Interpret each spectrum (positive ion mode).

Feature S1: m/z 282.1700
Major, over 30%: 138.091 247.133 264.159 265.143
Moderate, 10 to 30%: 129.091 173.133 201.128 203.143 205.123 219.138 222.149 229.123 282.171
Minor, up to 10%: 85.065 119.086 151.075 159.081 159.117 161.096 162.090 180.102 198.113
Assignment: The ion is C15H24NO4+. It comes off at 7.7 min.
Assigned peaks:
- 85.065 C5H9O+
- 119.086 C9H11+
- 129.091 C7H13O2+
- 151.075 C9H11O2+
- 159.117 C12H15+
- 161.096 C11H13O+
- 173.133 C13H17+
- 180.102 C10H14NO2+
- 198.113 C10H16NO3+ (C5H8O lost)
- 201.128 C14H17O+ (CH7NO3 lost)
- 203.143 C14H19O+ (CH5NO3 lost)
- 205.123 C13H17O2+ (C2H7NO2 lost)
- 219.138 C14H19O2+ (CH5NO2 lost)
- 222.149 C13H20NO2+ (C2H4O2 lost)
- 229.123 C15H17O2+ (2 H2O + NH3 lost)
- 247.133 C15H19O3+ (H2O + NH3 lost)
- 264.159 C15H22NO3+ (H2O lost)
- 265.143 C15H21O4+ (NH3 lost)
- 282.171 precursor

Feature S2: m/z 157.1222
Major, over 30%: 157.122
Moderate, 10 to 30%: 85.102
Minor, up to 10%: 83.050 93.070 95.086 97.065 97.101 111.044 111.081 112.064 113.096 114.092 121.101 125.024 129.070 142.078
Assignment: The ion is C9H17O2+. It comes off at 8.1 min.
Assigned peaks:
- 83.050 C5H7O+ (C4H10O lost)
- 85.102 C6H13+ (C3H4O2 lost)
- 93.070 C7H9+ (C2H8O2 lost)
- 95.086 C7H11+ (C2H6O2 lost)
- 97.065 C6H9O+ (C3H8O lost)
- 97.101 C7H13+ (C2H4O2 lost)
- 111.081 C7H11O+ (C2H6O lost)
- 113.096 C7H13O+ (C2H4O lost)
- 121.101 C9H13+ (2 H2O lost)
- 157.122 precursor
Possible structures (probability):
- 5% ethenyl heptanoate, C=COC(=O)CCCCCC as [M+H]+
- 5% 2-hydroxyethyl heptanoate, CCCCCCC(=O)OCCO as [M+H-H2O]+
- 90% not listed

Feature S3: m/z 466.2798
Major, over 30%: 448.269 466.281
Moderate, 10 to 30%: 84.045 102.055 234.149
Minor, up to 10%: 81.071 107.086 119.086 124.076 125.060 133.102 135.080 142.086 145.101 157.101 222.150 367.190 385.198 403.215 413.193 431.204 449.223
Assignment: The ion is C25H40NO7+. It comes off at 7.8 min.
Assigned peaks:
- 81.071 C6H9+
- 84.045 C4H6NO+
- 102.055 C4H8NO2+
- 107.086 C8H11+
- 119.086 C9H11+
- 124.076 C7H10NO+
- 125.060 C7H9O2+
- 135.080 C9H11O+
- 142.086 C7H12NO2+
- 145.101 C11H13+
- 157.101 C12H13+
- 222.150 C13H20NO2+
- 234.149 C14H20NO2+
- 448.269 C25H38NO6+ (H2O lost)
- 466.281 precursor

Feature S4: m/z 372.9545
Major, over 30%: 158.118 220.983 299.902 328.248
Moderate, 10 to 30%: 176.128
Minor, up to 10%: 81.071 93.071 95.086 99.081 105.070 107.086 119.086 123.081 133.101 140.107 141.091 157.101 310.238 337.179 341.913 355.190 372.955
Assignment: Ion C13H15Br2N2O+, likely [M+H]+ of C13H14Br2N2O; structure open. Class: Indoles and derivatives. It comes off at 8.9 min.
Assigned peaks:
- 140.107 C8H14NO+
- 220.983 C10H8BrN+•
- 299.902 C10H8Br2N+ (C3H7NO lost)
- 372.955 precursor

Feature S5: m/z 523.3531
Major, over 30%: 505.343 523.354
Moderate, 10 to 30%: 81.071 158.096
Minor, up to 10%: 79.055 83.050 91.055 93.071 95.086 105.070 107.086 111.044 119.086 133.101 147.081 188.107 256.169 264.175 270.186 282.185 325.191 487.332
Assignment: The ion is C32H47N2O4+. It comes off at 7.6 min.
Assigned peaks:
- 79.055 C6H7+
- 81.071 C6H9+
- 83.050 C5H7O+
- 91.055 C7H7+
- 93.071 C7H9+
- 95.086 C7H11+
- 105.070 C8H9+
- 107.086 C8H11+
- 111.044 C6H7O2+
- 119.086 C9H11+
- 133.101 C10H13+
- 147.081 C10H11O+
- 158.096 C11H12N+
- 188.107 C12H14NO+
- 256.169 C17H22NO+
- 264.175 C19H22N+
- 270.186 C18H24NO+
- 282.185 C19H24NO+
- 325.191 C20H25N2O2+
- 487.332 C32H43N2O2+ (2 H2O lost)
- 505.343 C32H45N2O3+ (H2O lost)
- 523.354 precursor

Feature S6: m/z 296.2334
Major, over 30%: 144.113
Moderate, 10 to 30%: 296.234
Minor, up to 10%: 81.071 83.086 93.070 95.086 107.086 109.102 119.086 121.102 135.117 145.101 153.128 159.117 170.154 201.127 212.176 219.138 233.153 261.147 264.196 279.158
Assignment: The ion is C16H30N3O2+. It comes off at 9.0 min.
Assigned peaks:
- 83.086 C6H11+
- 95.086 C7H11+
- 107.086 C8H11+
- 119.086 C9H11+
- 144.113 C6H14N3O+
- 153.128 C10H17O+
- 212.176 C11H22N3O+ (C5H8O lost)
- 296.234 precursor

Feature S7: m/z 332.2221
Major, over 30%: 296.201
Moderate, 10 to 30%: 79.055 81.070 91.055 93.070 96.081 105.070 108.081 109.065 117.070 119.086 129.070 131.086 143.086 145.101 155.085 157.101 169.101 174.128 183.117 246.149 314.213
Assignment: The ion is C20H30NO3+. It comes off at 7.7 min.
Assigned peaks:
- 79.055 C6H7+
- 81.070 C6H9+
- 91.055 C7H7+
- 93.070 C7H9+
- 96.081 C6H10N+
- 105.070 C8H9+
- 108.081 C7H10N+
- 109.065 C7H9O+
- 117.070 C9H9+
- 119.086 C9H11+
- 129.070 C10H9+
- 131.086 C10H11+
- 143.086 C11H11+
- 145.101 C11H13+
- 155.085 C12H11+
- 157.101 C12H13+
- 169.101 C13H13+
- 174.128 C12H16N+
- 183.117 C14H15+
- 246.149 C15H20NO2+ (C5H10O lost)
- 296.201 C20H26NO+ (2 H2O lost)
- 314.213 C20H28NO2+ (H2O lost)

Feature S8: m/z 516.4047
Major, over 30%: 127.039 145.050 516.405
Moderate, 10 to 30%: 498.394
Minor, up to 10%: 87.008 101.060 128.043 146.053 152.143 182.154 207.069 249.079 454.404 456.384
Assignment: Level 4: C32H54NO4+. It comes off at 8.2 min.
Assigned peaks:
- 87.008 C3H3O3+
- 127.039 C6H7O3+
- 145.050 C6H9O4+
- 454.404 C31H52NO+ (CH2O3 lost)
- 456.384 C30H50NO2+ (C2H4O2 lost)
- 498.394 C32H52NO3+ (H2O lost)
- 516.405 precursor

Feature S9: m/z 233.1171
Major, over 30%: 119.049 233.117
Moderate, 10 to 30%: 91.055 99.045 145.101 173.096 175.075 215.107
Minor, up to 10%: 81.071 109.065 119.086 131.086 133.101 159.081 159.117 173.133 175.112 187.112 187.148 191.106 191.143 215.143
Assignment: The ion is C14H17O3+. It comes off at 8.2 min.
Assigned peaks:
- 81.071 C6H9+
- 91.055 C7H7+
- 99.045 C5H7O2+
- 109.065 C7H9O+
- 119.049 C8H7O+
- 119.086 C9H11+
- 131.086 C10H11+
- 133.101 C10H13+
- 145.101 C11H13+ (C3H4O3 lost)
- 159.081 C11H11O+ (C3H6O2 lost)
- 159.117 C12H15+ (C2H2O3 lost)
- 173.096 C12H13O+ (C2H4O2 lost)
- 175.075 C11H11O2+ (C3H6O lost)
- 175.112 C12H15O+ (C2H2O2 lost)
- 187.112 C13H15O+ (CH2O2 lost)
- 191.106 C12H15O2+ (C2H2O lost)
- 215.107 C14H15O2+ (H2O lost)
- 233.117 precursor

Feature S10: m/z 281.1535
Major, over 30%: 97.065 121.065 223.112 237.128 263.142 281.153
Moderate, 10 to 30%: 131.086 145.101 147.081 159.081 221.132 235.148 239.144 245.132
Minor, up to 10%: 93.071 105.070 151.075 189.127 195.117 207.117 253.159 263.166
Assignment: The ion is C19H21O2+. It comes off at 8.9 min.
Assigned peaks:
- 93.071 C7H9+
- 97.065 C6H9O+
- 105.070 C8H9+
- 121.065 C8H9O+
- 131.086 C10H11+
- 145.101 C11H13+
- 147.081 C10H11O+
- 151.075 C9H11O2+
- 159.081 C11H11O+
- 189.127 C13H17O+ (C6H4O lost)
- 195.117 C15H15+ (C4H6O2 lost)
- 207.117 C16H15+ (C3H6O2 lost)
- 221.132 C17H17+ (C2H4O2 lost)
- 223.112 C16H15O+ (C3H6O lost)
- 235.148 C18H19+ (CH2O2 lost)
- 237.128 C17H17O+ (C2H4O lost)
- 239.144 C17H19O+ (C2H2O lost)
- 253.159 C18H21O+ (CO lost)
- 281.153 precursor

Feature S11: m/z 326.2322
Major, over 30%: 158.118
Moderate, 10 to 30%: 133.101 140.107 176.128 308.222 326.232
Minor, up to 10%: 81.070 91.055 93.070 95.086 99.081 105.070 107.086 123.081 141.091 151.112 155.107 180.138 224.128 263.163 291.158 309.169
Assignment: The ion is C18H32NO4+. It comes off at 8.2 min.
Assigned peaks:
- 81.070 C6H9+
- 93.070 C7H9+
- 95.086 C7H11+
- 105.070 C8H9+
- 107.086 C8H11+
- 133.101 C10H13+
- 140.107 C8H14NO+
- 151.112 C10H15O+
- 155.107 C9H15O2+
- 158.118 C8H16NO2+
- 176.128 C8H18NO3+
- 180.138 C11H18NO+
- 308.222 C18H30NO3+ (H2O lost)
- 326.232 precursor

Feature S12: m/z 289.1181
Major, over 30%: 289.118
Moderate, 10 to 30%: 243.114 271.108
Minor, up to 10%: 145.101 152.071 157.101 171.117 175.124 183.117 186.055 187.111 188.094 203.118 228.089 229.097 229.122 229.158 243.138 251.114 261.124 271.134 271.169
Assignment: Ion C15H17N2O4+, likely [M+H]+ of C15H16N2O4; structure open. It comes off at 7.6 min.
Assigned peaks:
- 145.101 C11H13+
- 152.071 C8H10NO2+
- 157.101 C12H13+
- 171.117 C13H15+
- 175.124 C11H15N2+
- 183.117 C14H15+
- 186.055 C11H8NO2+
- 188.094 C11H12N2O+•
- 203.118 C12H15N2O+ (C3H2O3 lost)
- 243.114 C14H15N2O2+ (CH2O2 lost)
- 261.124 C14H17N2O3+ (CO lost)
- 271.108 C15H15N2O3+ (H2O lost)
- 289.118 precursor

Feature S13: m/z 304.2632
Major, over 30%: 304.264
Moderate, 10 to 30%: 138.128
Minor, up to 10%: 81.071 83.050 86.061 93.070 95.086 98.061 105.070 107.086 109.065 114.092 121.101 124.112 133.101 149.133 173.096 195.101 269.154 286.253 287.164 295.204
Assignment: Ion C20H34NO+, likely [M+H]+ of C20H33NO; structure open. It comes off at 8.9 min.
Assigned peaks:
- 81.071 C6H9+
- 83.050 C5H7O+
- 86.061 C4H8NO+
- 93.070 C7H9+
- 95.086 C7H11+
- 98.061 C5H8NO+
- 105.070 C8H9+
- 107.086 C8H11+
- 109.065 C7H9O+
- 114.092 C6H12NO+
- 121.101 C9H13+
- 124.112 C8H14N+
- 133.101 C10H13+
- 138.128 C9H16N+
- 149.133 C11H17+
- 304.264 precursor

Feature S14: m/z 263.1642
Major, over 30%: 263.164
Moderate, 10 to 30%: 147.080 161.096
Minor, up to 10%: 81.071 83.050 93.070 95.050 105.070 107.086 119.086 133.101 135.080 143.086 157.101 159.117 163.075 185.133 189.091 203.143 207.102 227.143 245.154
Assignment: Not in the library, but it fragments like Terrecyclic Acid (C=C1C(=O)CC2C3CCC(C(=O)O)C12CC3(C)C) offset by +14.0157 = +CH2. (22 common, 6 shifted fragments) Formula C16H22O3, [M+H]+. The scaffold is a hypothesis. It comes off at 7.6 min.
Assigned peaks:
- 93.070 C7H9+
- 105.070 C8H9+
- 107.086 C8H11+
- 119.086 C9H11+
- 133.101 C10H13+
- 143.086 C11H11+
- 147.080 C10H11O+
- 157.101 C12H13+
- 159.117 C12H15+
- 161.096 C11H13O+
- 185.133 C14H17+ (C2H6O3 lost)
- 189.091 C12H13O2+ (C4H10O lost)
- 203.143 C14H19O+ (C2H4O2 lost)
- 207.102 C12H15O3+ (C4H8 lost)
- 227.143 C16H19O+ (2 H2O lost)
- 245.154 C16H21O2+ (H2O lost)
- 263.164 precursor

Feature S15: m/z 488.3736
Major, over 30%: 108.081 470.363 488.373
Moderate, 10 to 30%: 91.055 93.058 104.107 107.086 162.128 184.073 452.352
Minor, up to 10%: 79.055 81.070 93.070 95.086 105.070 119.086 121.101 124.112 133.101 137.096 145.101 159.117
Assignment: The ion is C30H50NO4+. It comes off at 8.8 min.
Assigned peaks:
- 79.055 C6H7+
- 81.070 C6H9+
- 91.055 C7H7+
- 93.058 C6H7N+•
- 93.070 C7H9+
- 95.086 C7H11+
- 104.107 C5H14NO+
- 105.070 C8H9+
- 107.086 C8H11+
- 108.081 C7H10N+
- 119.086 C9H11+
- 121.101 C9H13+
- 124.112 C8H14N+
- 133.101 C10H13+
- 145.101 C11H13+
- 159.117 C12H15+
- 162.128 C11H16N+
- 184.073 C9H12O4+•
- 452.352 C30H46NO2+ (2 H2O lost)
- 470.363 C30H48NO3+ (H2O lost)
- 488.373 precursor

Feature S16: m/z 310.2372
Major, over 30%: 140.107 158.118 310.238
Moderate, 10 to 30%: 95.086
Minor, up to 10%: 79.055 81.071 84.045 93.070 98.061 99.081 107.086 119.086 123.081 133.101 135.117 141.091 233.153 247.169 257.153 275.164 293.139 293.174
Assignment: The ion is C18H32NO3+. It comes off at 8.9 min.
Assigned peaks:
- 81.071 C6H9+
- 95.086 C7H11+
- 98.061 C5H8NO+
- 99.081 C6H11O+
- 123.081 C8H11O+
- 135.117 C10H15+
- 140.107 C8H14NO+
- 141.091 C8H13O2+
- 158.118 C8H16NO2+
- 247.169 C16H23O2+ (C2H9NO lost)
- 310.238 precursor

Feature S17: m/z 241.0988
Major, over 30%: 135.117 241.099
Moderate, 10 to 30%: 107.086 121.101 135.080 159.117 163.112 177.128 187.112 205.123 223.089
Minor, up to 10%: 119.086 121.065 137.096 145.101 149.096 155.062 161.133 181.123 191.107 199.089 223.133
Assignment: The ion is C13H18ClO2+. It comes off at 8.1 min.
Assigned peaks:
- 107.086 C8H11+
- 119.086 C9H11+
- 121.065 C8H9O+
- 121.101 C9H13+
- 135.080 C9H11O+
- 135.117 C10H15+
- 137.096 C9H13O+
- 145.101 C11H13+ (C2H5ClO2 lost)
- 149.096 C10H13O+ (C3H5ClO lost)
- 155.062 C9H12Cl+ (C4H6O2 lost)
- 159.117 C12H15+ (CH3ClO2 lost)
- 161.133 C12H17+ (CHClO2 lost)
- 163.112 C11H15O+ (C2H3ClO lost)
- 177.128 C12H17O+ (CHClO lost)
- 181.123 C11H17O2+ (C2HCl lost)
- 187.112 C13H15O+ (H3ClO lost)
- 191.107 C12H15O2+ (CH3Cl lost)
- 199.089 C11H16ClO+ (C2H2O lost)
- 205.123 C13H17O2+ (HCl lost)
- 223.089 C13H16ClO+ (H2O lost)
- 241.099 precursor

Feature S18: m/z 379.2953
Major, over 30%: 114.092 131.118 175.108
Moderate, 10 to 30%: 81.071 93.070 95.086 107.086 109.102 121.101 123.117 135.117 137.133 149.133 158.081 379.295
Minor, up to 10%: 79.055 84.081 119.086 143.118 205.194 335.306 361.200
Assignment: Ion C22H39N2O3+, likely [M+H]+ of C22H38N2O3; structure open. It comes off at 8.6 min.
Assigned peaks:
- 79.055 C6H7+
- 81.071 C6H9+
- 84.081 C5H10N+
- 93.070 C7H9+
- 95.086 C7H11+
- 107.086 C8H11+
- 109.102 C8H13+
- 114.092 C6H12NO+
- 119.086 C9H11+
- 121.101 C9H13+
- 123.117 C9H15+
- 131.118 C6H15N2O+
- 135.117 C10H15+
- 137.133 C10H17+
- 143.118 C7H15N2O+
- 149.133 C11H17+
- 158.081 C7H12NO3+
- 175.108 C7H15N2O3+
- 335.306 C21H39N2O+ (CO2 lost)
- 379.295 precursor

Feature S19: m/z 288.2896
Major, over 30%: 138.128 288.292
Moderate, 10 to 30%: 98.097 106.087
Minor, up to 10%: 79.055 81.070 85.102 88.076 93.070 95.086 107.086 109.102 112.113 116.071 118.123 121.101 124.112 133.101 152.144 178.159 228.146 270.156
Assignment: The ion is C17H38NO2+. It comes off at 9.0 min.

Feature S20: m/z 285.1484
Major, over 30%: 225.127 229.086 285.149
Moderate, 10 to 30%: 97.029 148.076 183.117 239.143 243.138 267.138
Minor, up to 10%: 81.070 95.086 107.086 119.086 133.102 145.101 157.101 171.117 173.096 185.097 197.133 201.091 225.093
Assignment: The ion is C18H21O3+. It comes off at 8.5 min.
Assigned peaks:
- 81.070 C6H9+
- 95.086 C7H11+
- 97.029 C5H5O2+
- 107.086 C8H11+
- 119.086 C9H11+
- 133.102 C10H13+
- 145.101 C11H13+
- 157.101 C12H13+
- 171.117 C13H15+
- 173.096 C12H13O+
- 183.117 C14H15+
- 185.097 C13H13O+
- 197.133 C15H17+ (C3H4O3 lost)
- 201.091 C13H13O2+ (C5H8O lost)
- 225.127 C16H17O+ (C2H4O2 lost)
- 229.086 C14H13O3+ (C4H8 lost)
- 239.143 C17H19O+ (CH2O2 lost)
- 243.138 C16H19O2+ (C2H2O lost)
- 267.138 C18H19O2+ (H2O lost)
- 285.149 precursor

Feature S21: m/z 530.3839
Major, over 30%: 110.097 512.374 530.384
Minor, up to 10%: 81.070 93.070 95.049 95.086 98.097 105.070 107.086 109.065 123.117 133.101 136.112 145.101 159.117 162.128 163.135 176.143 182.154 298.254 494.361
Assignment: The ion is C32H52NO5+. It comes off at 8.1 min.
Assigned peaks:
- 81.070 C6H9+
- 93.070 C7H9+
- 95.049 C6H7O+
- 95.086 C7H11+
- 98.097 C6H12N+
- 105.070 C8H9+
- 107.086 C8H11+
- 109.065 C7H9O+
- 110.097 C7H12N+
- 123.117 C9H15+
- 133.101 C10H13+
- 136.112 C9H14N+
- 145.101 C11H13+
- 159.117 C12H15+
- 162.128 C11H16N+
- 163.135 C11H17N+•
- 176.143 C12H18N+
- 182.154 C11H20NO+
- 298.254 C21H32N+
- 512.374 C32H50NO4+ (H2O lost)
- 530.384 precursor

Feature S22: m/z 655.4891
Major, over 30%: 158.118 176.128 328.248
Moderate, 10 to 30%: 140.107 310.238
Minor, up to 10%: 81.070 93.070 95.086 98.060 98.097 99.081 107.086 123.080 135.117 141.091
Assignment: The ion is C36H67N2O8+. It comes off at 8.9 min.
Assigned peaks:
- 140.107 C8H14NO+
- 158.118 C8H16NO2+
- 176.128 C8H18NO3+
- 310.238 C18H32NO3+
- 328.248 C18H34NO4+

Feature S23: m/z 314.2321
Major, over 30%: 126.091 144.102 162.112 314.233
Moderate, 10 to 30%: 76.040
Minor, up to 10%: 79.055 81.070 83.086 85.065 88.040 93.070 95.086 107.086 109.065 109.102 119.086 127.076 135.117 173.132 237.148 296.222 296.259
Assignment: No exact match. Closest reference: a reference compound, CC(C)CC1NC(=O)CCCCCCCC(C)OC(=O)CC1O ([M+H]+ 328.2482), shifted by -14.0157 (-CH2). (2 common, 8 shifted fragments) So [M+H]+ of C17H31NO4. The scaffold is a hypothesis. It comes off at 8.4 min.
Assigned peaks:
- 93.070 C7H9+
- 107.086 C8H11+
- 109.065 C7H9O+
- 126.091 C7H12NO+
- 135.117 C10H15+
- 144.102 C7H14NO2+
- 162.112 C7H16NO3+
- 296.222 C17H30NO3+ (H2O lost)
- 314.233 precursor

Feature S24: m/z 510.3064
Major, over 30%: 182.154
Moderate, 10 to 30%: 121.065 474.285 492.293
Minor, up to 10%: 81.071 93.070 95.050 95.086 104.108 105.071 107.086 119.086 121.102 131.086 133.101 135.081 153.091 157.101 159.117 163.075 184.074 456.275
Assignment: The ion is C27H44NO8+. It comes off at 8.7 min.
Assigned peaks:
- 81.071 C6H9+
- 93.070 C7H9+
- 95.050 C6H7O+
- 95.086 C7H11+
- 104.108 C5H14NO+
- 105.071 C8H9+
- 107.086 C8H11+
- 119.086 C9H11+
- 121.065 C8H9O+
- 121.102 C9H13+
- 131.086 C10H11+
- 133.101 C10H13+
- 135.081 C9H11O+
- 153.091 C9H13O2+
- 157.101 C12H13+
- 159.117 C12H15+
- 163.075 C10H11O2+
- 182.154 C11H20NO+
- 456.275 C27H38NO5+ (3 H2O lost)
- 474.285 C27H40NO6+ (2 H2O lost)

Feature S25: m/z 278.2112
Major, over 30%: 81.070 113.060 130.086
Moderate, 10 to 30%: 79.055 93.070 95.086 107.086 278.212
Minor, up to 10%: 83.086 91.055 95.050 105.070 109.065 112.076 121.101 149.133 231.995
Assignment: The ion is C17H28NO2+. It comes off at 8.4 min.
Assigned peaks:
- 79.055 C6H7+
- 81.070 C6H9+
- 83.086 C6H11+
- 91.055 C7H7+
- 93.070 C7H9+
- 95.050 C6H7O+
- 95.086 C7H11+
- 107.086 C8H11+
- 113.060 C6H9O2+
- 121.101 C9H13+
- 130.086 C6H12NO2+
- 278.212 precursor

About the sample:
Source given for the study: environmental samples
Acquired on: Q Exactive
Study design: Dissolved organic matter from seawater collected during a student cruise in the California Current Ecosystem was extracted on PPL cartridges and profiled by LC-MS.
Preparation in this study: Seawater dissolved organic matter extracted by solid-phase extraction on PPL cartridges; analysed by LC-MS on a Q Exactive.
Material: seawater dissolved organic matter
Extract: solid-phase extraction, PPL cartridge
Setting: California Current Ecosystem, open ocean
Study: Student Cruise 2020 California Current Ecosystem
Tags: DOM, Ocean, CCE
